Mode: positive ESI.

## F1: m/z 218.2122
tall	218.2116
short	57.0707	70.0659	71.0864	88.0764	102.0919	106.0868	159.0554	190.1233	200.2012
Fragments: 200.2012 C12H26NO+, 106.0868 C4H12NO2+, 88.0764 C4H10NO+. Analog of Lauryldiethanolamine (CCCCCCCCCCCCN(CCO)CCO); mass difference -56.0626, -C4H8. Likely C12H27NO2, observed as [M+H]+. The formula is firmer than the structure. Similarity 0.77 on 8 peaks. It comes off at 109 s.

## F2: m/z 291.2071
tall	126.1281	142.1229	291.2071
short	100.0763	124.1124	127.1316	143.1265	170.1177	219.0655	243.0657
Fragment formulas: 142.1229 C8H16NO+, 126.1281 C8H16N+. C17H27N2O2+; most likely C17H26N2O2 as [M+H]+. No structure assigned. It comes off at 113 s.

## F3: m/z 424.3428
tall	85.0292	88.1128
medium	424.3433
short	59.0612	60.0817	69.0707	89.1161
Fragments: 88.1128 C5H14N+, 85.0292 C4H5O2+, 60.0817 C3H10N+. Lipid: CAR 18:2 (C25H45NO4, [M+H]+). It comes off at 194 s.

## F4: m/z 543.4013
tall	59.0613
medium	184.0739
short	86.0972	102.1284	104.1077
The ion is C29H55N2O7+. Another ion of the same compound would help confirm this. It comes off at 202 s.

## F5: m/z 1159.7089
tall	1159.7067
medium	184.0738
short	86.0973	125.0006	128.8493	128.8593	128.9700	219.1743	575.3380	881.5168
No annotation. It comes off at 503 s.

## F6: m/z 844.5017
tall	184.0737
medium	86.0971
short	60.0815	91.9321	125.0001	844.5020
No annotation. It comes off at 517 s.

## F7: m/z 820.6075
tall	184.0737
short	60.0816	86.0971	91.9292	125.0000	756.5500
No annotation. It comes off at 542 s.

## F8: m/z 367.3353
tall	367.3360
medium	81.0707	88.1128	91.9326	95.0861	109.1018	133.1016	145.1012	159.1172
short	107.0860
Main product ions: 159.1172 C12H15+, 145.1012 C11H13+, 133.1016 C10H13+, 109.1018 C8H13+, 95.0861 C7H11+, 81.0707 C6H9+. The ion is C27H43+. Class: Steroids and steroid derivatives. It comes off at 632 s.

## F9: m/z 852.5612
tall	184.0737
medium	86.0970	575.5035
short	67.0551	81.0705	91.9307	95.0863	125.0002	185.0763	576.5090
Best ion formula, uncertain: C43H83NO13P+. Another ion of the same compound would help confirm this. It comes off at 632 s.

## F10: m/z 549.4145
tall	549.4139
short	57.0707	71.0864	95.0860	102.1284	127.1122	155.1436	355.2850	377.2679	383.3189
Peaks explained: 377.2679 C21H38NaO4+, 95.0860 C7H11+, 71.0864 C5H11+, 57.0707 C4H9+. C31H58NaO6+; most likely C31H58O6 as [M+Na]+. No structure assigned. Class: Glycerolipids. It comes off at 737 s.

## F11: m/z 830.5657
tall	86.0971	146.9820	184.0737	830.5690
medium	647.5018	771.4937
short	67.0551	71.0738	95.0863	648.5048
Fragments: 146.9820 C2H5NaO4P+, 86.0971 C5H12N+. C46H82NNaO8P+; most likely C46H82NO8P as [M+Na]+. No structure assigned. Class: Glycerophospholipids. It comes off at 741 s.

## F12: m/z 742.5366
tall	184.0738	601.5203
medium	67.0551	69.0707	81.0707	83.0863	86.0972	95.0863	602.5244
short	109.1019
The ion is C39H78NNaO8P+. Class: Glycerophospholipids. Another ion of the same compound would help confirm this. It comes off at 755 s.

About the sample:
Sample origin: Homo sapiens
Instrument: Q-Exactive
Preparation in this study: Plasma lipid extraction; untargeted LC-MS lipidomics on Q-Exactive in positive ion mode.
This injection: material: plasma; method: positive mode LC-MS, Q-Exactive; clinical group: early-stage lung cancer
Project: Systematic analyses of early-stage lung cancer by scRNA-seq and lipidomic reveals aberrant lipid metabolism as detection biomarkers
